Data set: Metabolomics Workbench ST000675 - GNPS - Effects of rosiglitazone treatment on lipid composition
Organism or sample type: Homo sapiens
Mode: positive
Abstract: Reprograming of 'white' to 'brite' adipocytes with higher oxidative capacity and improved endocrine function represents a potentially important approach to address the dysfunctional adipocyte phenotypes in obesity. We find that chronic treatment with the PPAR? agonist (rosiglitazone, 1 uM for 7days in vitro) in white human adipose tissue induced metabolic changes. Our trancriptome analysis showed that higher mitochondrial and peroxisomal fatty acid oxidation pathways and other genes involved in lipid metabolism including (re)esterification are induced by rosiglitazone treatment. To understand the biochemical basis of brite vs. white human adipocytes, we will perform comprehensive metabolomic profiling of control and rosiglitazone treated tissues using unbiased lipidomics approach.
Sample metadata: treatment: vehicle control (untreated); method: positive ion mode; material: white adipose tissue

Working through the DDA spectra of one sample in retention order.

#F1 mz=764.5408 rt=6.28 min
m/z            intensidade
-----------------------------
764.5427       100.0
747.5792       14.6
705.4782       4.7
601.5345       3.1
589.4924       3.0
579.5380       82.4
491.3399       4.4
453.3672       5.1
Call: phosphatidylserine; PS 34:0; C40H78NO10P; [M+H]+.
Annotated peaks: 453.3672 = C24H54O5P+ | 579.5380 = C37H71O4+ | 705.4782 = C37H70O10P+ loss of C3H9N | 764.5427 = precursor

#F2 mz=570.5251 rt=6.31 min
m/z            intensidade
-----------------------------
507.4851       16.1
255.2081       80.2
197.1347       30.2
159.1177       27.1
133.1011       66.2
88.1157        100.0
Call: Not annotated.

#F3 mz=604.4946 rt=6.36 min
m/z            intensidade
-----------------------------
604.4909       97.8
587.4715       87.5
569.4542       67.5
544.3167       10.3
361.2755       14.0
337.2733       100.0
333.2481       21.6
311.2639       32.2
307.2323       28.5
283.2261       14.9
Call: The ion is C37H66NO5+. Estimated probability 1.00.
Annotated peaks: 283.2261 = C17H31O3+ | 337.2733 = C21H37O3+ | 361.2755 = C23H37O3+ | 569.4542 = C37H61O4+ loss of H2O + NH3 | 587.4715 = C37H63O5+ loss of NH3 | 604.4909 = precursor

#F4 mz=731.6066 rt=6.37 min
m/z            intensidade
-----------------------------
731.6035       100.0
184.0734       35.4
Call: Lipid: SM 36:1;O2 (C41H83N2O6P, [M+H]+).
Annotated peaks: 184.0734 = C5H15NO4P+ | 731.6035 = precursor

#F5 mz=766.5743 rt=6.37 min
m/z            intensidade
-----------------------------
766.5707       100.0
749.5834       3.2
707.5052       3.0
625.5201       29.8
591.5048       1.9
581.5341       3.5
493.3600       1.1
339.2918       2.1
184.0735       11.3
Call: The ion is C44H81NO7P+. Estimated probability 0.99.
Annotated peaks: 184.0735 = C5H15NO4P+ | 339.2918 = C21H39O3+ | 581.5341 = C40H69O2+ | 707.5052 = C41H72O7P+ loss of C3H9N | 766.5707 = precursor

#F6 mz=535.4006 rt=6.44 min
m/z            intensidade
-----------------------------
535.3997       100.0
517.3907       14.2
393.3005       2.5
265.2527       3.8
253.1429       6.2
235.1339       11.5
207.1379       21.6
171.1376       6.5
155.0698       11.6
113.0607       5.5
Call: Best ion formula, uncertain: C32H55O6+. Estimated probability 0.90.
Annotated peaks: 113.0607 = C6H9O2+ | 155.0698 = C8H11O3+ | 171.1376 = C10H19O2+ | 207.1379 = C13H19O2+ | 235.1339 = C14H19O3+ | 253.1429 = C14H21O4+ | 265.2527 = C18H33O+ | 393.3005 = C24H41O4+ | 517.3907 = C32H53O5+ loss of H2O | 535.3997 = precursor

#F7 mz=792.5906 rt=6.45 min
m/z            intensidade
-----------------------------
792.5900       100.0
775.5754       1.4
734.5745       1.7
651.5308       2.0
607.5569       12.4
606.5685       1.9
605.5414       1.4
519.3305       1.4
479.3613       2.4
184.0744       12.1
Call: Level 3: PC O-38:6 | C46H82NO7P | [M+H]+. Only the total of carbons and double bonds is known.

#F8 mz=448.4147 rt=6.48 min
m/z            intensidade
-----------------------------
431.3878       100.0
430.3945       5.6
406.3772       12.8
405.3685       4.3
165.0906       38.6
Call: Ion C29H54NO2+; neutral C29H53NO2, RDBE 4; structure open.
Annotated peaks: 165.0906 = C10H13O2+ | 431.3878 = C29H51O2+ loss of NH3

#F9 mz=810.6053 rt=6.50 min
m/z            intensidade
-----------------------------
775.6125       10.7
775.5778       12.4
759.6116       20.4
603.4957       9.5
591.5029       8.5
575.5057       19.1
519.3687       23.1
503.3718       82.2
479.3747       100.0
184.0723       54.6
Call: No confident match or formula.

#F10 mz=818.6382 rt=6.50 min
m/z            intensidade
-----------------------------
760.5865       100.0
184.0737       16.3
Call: No annotation.

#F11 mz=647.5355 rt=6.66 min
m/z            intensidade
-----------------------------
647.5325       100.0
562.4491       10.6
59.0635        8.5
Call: The ion is C39H71N2O5+. Another ion of the same compound would help confirm this. Estimated probability 0.94.
Annotated peaks: 562.4491 = C34H60NO5+ loss of C5H11N | 647.5325 = precursor

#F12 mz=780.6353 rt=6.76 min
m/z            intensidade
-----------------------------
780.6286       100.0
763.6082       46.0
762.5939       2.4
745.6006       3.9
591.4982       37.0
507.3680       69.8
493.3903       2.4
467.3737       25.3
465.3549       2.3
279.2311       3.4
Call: No confident match or formula.

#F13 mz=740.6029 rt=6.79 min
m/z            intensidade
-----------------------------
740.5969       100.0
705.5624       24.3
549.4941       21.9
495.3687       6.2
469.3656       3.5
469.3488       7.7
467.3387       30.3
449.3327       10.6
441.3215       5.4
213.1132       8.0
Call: The ion is C43H82NO8+. Estimated probability 0.91.
Annotated peaks: 213.1132 = C11H17O4+ | 441.3215 = C25H45O6+ | 467.3387 = C27H47O6+ | 469.3488 = C27H49O6+ | 495.3687 = C29H51O6+ | 549.4941 = C35H65O4+ | 705.5624 = C43H77O7+ loss of H2O + NH3 | 740.5969 = precursor

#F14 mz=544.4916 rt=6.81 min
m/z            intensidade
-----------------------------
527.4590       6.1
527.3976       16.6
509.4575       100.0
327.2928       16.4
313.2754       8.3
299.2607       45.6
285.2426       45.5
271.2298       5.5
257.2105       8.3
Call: The ion is C32H66NO5+. Likely class: Glycerolipids. Estimated probability 1.00.
Annotated peaks: 257.2105 = C15H29O3+ | 285.2426 = C17H33O3+ | 313.2754 = C19H37O3+ | 327.2928 = C20H39O3+ | 509.4575 = C32H61O4+ loss of H2O + NH3

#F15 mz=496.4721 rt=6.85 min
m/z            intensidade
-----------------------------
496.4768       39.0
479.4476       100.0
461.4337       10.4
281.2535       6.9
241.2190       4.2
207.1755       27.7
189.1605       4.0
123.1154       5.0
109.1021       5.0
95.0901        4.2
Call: The ion is C31H62NO3+. Estimated probability 0.95.
Annotated peaks: 109.1021 = C8H13+ | 123.1154 = C9H15+ | 207.1755 = C14H23O+ | 241.2190 = C15H29O2+ | 461.4337 = C31H57O2+ loss of H2O + NH3 | 479.4476 = C31H59O3+ loss of NH3 | 496.4768 = precursor

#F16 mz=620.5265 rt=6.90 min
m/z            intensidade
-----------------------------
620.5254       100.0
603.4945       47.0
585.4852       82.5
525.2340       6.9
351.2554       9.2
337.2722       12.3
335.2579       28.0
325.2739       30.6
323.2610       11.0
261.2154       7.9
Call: [M+NH4]+ of DG 35:4, C38H66O5 (rule-based lipid annotation).
Annotated peaks: 325.2739 = C20H37O3+ | 335.2579 = C21H35O3+ | 337.2722 = C21H37O3+ | 351.2554 = C21H35O4+ | 585.4852 = C38H65O4+ loss of H2O + NH3 | 603.4945 = C38H67O5+ loss of NH3 | 620.5254 = precursor

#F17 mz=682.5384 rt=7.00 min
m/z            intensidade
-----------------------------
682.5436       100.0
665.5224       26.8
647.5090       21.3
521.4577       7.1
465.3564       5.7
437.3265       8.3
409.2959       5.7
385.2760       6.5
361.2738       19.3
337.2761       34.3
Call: [M+NH4]+ of DG 40:8, C43H68O5 (rule-based lipid annotation).
Annotated peaks: 337.2761 = C21H37O3+ | 361.2738 = C23H37O3+ | 385.2760 = C25H37O3+ | 409.2959 = C24H41O5+ | 437.3265 = C26H45O5+ | 465.3564 = C28H49O5+ | 521.4577 = C33H61O4+ | 647.5090 = C43H67O4+ loss of H2O + NH3 | 682.5436 = precursor

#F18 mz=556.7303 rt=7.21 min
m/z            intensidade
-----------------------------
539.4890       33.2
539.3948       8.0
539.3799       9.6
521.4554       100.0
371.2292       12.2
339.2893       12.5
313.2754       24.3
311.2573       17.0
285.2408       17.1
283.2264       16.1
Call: Not annotated.

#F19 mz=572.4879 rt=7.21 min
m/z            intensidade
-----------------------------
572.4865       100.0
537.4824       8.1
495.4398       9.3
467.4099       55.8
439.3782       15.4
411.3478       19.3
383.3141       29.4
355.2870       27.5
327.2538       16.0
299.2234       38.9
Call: [M+NH4]+ of TG 30:0, C33H62O6 (rule-based lipid annotation).
Annotated peaks: 299.2234 = C17H31O4+ | 327.2538 = C19H35O4+ | 355.2870 = C21H39O4+ | 383.3141 = C23H43O4+ | 411.3478 = C25H47O4+ | 439.3782 = C27H51O4+ | 467.4099 = C29H55O4+ | 495.4398 = C31H59O4+ loss of C2H7NO2 | 572.4865 = precursor

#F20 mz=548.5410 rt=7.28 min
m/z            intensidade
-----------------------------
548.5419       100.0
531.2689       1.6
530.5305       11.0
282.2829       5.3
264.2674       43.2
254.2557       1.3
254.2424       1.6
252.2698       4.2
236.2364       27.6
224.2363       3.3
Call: The ion is C36H70NO2+. Estimated probability 1.00.
Annotated peaks: 224.2363 = C15H30N+ | 236.2364 = C16H30N+ | 252.2698 = C17H34N+ | 264.2674 = C18H34N+ | 530.5305 = C36H68NO+ loss of H2O | 548.5419 = precursor

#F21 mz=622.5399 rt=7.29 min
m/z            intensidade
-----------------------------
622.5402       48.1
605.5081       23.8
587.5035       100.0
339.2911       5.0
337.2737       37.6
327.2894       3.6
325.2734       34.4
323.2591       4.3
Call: The ion is C38H72NO5+. Estimated probability 1.00.
Annotated peaks: 323.2591 = C20H35O3+ | 325.2734 = C20H37O3+ | 337.2737 = C21H37O3+ | 339.2911 = C21H39O3+ | 587.5035 = C38H67O4+ loss of H2O + NH3 | 622.5402 = precursor

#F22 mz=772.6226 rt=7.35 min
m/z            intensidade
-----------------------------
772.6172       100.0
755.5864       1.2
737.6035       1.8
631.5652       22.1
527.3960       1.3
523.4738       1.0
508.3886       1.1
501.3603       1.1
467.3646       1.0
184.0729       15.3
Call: Lipid: PC O-36:2 (C44H86NO7P, [M+H]+).
Annotated peaks: 184.0729 = C5H15NO4P+ | 467.3646 = C28H52O3P+ | 523.4738 = C33H63O4+ | 772.6172 = precursor

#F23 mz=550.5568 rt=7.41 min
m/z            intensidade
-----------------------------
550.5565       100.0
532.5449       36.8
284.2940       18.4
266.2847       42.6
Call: The ion is C36H72NO2+. Estimated probability 1.00.
Annotated peaks: 266.2847 = C18H36N+ | 284.2940 = C18H38NO+ | 532.5449 = C36H70NO+ loss of H2O | 550.5565 = precursor

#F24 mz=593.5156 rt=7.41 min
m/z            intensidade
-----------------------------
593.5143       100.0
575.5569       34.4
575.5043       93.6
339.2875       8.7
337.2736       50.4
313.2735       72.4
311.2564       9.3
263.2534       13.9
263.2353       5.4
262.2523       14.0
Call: Likely formula C37H68O5 ([M+H]+, ion C37H69O5+). Estimated probability 0.96.
Annotated peaks: 263.2353 = C18H31O+ | 311.2564 = C19H35O3+ | 313.2735 = C19H37O3+ | 337.2736 = C21H37O3+ | 339.2875 = C21H39O3+ | 575.5043 = C37H67O4+ loss of H2O | 593.5143 = precursor

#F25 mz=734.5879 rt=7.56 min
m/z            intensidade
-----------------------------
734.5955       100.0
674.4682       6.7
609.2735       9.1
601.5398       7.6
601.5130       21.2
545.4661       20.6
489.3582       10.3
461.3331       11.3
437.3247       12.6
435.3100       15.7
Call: Not annotated.

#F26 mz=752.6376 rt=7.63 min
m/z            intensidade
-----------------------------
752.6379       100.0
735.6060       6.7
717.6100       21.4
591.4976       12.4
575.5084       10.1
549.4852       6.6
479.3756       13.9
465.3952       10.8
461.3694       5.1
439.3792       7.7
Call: The ion is C45H86NO7+. Estimated probability 0.95.
Annotated peaks: 439.3792 = C27H51O4+ | 465.3952 = C29H53O4+ | 479.3756 = C29H51O5+ | 549.4852 = C35H65O4+ | 575.5084 = C37H67O4+ | 591.4976 = C37H67O5+ | 717.6100 = C45H81O6+ loss of H2O + NH3 | 752.6379 = precursor

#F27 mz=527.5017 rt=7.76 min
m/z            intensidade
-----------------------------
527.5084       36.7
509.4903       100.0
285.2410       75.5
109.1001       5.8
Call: The ion is C33H67O4+. Estimated probability 0.98.
Annotated peaks: 109.1001 = C8H13+ | 285.2410 = C17H33O3+ | 509.4903 = C33H65O3+ loss of H2O | 527.5084 = precursor

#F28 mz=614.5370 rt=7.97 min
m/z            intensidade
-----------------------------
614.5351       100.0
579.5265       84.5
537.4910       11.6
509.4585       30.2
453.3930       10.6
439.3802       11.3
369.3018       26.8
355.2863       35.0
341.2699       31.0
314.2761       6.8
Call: The ion is C36H72NO6+. Likely class: Glycerolipids. Estimated probability 0.94.
Annotated peaks: 341.2699 = C20H37O4+ | 355.2863 = C21H39O4+ | 369.3018 = C22H41O4+ | 439.3802 = C27H51O4+ | 453.3930 = C28H53O4+ | 509.4585 = C32H61O4+ | 537.4910 = C34H65O4+ loss of C2H7NO2 | 614.5351 = precursor

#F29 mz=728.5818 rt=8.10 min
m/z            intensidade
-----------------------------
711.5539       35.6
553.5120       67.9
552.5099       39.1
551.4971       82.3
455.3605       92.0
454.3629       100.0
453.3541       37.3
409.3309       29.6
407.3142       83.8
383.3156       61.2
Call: Precursor ion composition C45H78NO6+; no structure assigned.
Annotated peaks: 383.3156 = C23H43O4+ | 407.3142 = C25H43O4+ | 409.3309 = C25H45O4+ | 453.3541 = C27H49O5+ | 552.5099 = C38H66NO+ | 711.5539 = C45H75O6+ loss of NH3

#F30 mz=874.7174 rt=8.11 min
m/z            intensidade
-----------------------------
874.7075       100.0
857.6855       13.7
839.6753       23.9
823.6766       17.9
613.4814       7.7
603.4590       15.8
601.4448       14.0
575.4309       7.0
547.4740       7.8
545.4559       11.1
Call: The ion is C53H96NO8+. Estimated probability 0.92.
Annotated peaks: 545.4559 = C35H61O4+ | 547.4740 = C35H63O4+ | 575.4309 = C35H59O6+ | 601.4448 = C37H61O6+ | 603.4590 = C37H63O6+ | 613.4814 = C39H65O5+ | 839.6753 = C53H91O7+ loss of H2O + NH3 | 857.6855 = C53H93O8+ loss of NH3 | 874.7075 = precursor

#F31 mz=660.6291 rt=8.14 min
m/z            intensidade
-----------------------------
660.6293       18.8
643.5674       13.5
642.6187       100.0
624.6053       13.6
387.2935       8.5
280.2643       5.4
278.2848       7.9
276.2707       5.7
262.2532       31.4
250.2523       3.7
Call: Likely formula C43H81NO3 ([M+H]+, ion C43H82NO3+). Estimated probability 0.94.
Annotated peaks: 262.2532 = C18H32N+ | 276.2707 = C19H34N+ | 278.2848 = C19H36N+ | 280.2643 = C18H34NO+ | 624.6053 = C43H78NO+ loss of 2 H2O | 642.6187 = C43H80NO2+ loss of H2O | 660.6293 = precursor

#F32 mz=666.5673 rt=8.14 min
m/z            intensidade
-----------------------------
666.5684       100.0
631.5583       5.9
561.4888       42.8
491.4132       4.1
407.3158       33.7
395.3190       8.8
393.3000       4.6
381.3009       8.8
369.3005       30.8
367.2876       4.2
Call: [M+NH4]+ of TG 37:2, C40H72O6 (rule-based lipid annotation).
Annotated peaks: 367.2876 = C22H39O4+ | 369.3005 = C22H41O4+ | 381.3009 = C23H41O4+ | 393.3000 = C24H41O4+ | 395.3190 = C24H43O4+ | 407.3158 = C25H43O4+ | 491.4132 = C31H55O4+ | 561.4888 = C36H65O4+ | 666.5684 = precursor

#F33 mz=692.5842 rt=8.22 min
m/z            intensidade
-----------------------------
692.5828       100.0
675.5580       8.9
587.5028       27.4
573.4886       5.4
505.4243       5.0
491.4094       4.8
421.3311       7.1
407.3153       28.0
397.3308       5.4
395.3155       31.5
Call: triacylglycerol; TG 39:3; C42H74O6; [M+NH4]+. Sum composition; the individual chains are not resolved.
Annotated peaks: 395.3155 = C24H43O4+ | 397.3308 = C24H45O4+ | 407.3153 = C25H43O4+ | 421.3311 = C26H45O4+ | 491.4094 = C31H55O4+ | 505.4243 = C32H57O4+ | 573.4886 = C37H65O4+ | 587.5028 = C38H67O4+ | 675.5580 = C42H75O6+ loss of NH3 | 692.5828 = precursor

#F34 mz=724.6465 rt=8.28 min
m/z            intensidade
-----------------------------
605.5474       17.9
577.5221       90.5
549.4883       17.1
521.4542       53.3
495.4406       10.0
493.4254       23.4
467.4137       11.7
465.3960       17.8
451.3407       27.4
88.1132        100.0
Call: The ion is best explained as C44H86NO6+.
Annotated peaks: 88.1132 = C5H14N+ | 465.3960 = C29H53O4+ | 467.4137 = C29H55O4+ | 493.4254 = C31H57O4+ | 495.4406 = C31H59O4+ | 521.4542 = C33H61O4+ | 549.4883 = C35H65O4+ | 577.5221 = C37H69O4+ | 605.5474 = C39H73O4+

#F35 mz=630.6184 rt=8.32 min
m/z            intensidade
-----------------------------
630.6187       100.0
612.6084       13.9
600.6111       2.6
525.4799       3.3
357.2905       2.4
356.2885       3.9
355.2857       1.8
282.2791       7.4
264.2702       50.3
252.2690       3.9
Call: The ion is C42H80NO2+. Estimated probability 1.00.
Annotated peaks: 252.2690 = C17H34N+ | 264.2702 = C18H34N+ | 282.2791 = C18H36NO+ | 600.6111 = C41H78NO+ loss of CH2O | 612.6084 = C42H78NO+ loss of H2O | 630.6187 = precursor

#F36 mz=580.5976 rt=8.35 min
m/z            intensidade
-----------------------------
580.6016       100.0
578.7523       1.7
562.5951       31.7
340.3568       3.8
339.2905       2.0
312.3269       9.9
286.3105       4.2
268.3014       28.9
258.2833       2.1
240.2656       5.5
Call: Likely formula C38H77NO2 ([M+H]+, ion C38H78NO2+). Estimated probability 0.97.
Annotated peaks: 268.3014 = C18H38N+ | 286.3105 = C18H40NO+ | 312.3269 = C20H42NO+ | 340.3568 = C22H46NO+ | 562.5951 = C38H76NO+ loss of H2O | 580.6016 = precursor
Structure candidates for C38H77NO2 [M+H]+, most likely first: 0.29 N-[(2S,3R)-3-hydroxyoctadecan-2-yl]icosanamide, CCCCCCCCCCCCCCCCCCCC(=O)NC(C)C(O)CCCCCCCCCCCCCCC | 0.10 N-(1-hydroxyoctadecan-2-yl)icosanamide, CCCCCCCCCCCCCCCCCCCC(=O)NC(CO)CCCCCCCCCCCCCCCC | 0.61 other

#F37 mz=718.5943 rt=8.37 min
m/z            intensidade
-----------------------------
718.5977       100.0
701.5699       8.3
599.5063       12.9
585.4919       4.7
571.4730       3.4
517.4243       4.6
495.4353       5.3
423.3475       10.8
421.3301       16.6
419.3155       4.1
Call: Lipid: TG 41:4 (C44H76O6, [M+NH4]+).
Annotated peaks: 419.3155 = C26H43O4+ | 421.3301 = C26H45O4+ | 423.3475 = C26H47O4+ | 517.4243 = C33H57O4+ | 571.4730 = C37H63O4+ | 585.4919 = C38H65O4+ | 599.5063 = C39H67O4+ | 701.5699 = C44H77O6+ loss of NH3 | 718.5977 = precursor

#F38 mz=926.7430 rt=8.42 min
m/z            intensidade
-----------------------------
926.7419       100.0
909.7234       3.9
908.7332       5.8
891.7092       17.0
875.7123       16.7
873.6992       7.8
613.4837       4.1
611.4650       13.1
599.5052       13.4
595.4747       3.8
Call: The ion is C57H100NO8+. Estimated probability 0.95.
Annotated peaks: 595.4747 = C39H63O4+ | 599.5052 = C39H67O4+ | 611.4650 = C39H63O5+ | 613.4837 = C39H65O5+ | 873.6992 = C57H93O6+ loss of 2 H2O + NH3 | 891.7092 = C57H95O7+ loss of H2O + NH3 | 908.7332 = C57H98NO7+ loss of H2O | 909.7234 = C57H97O8+ loss of NH3 | 926.7419 = precursor
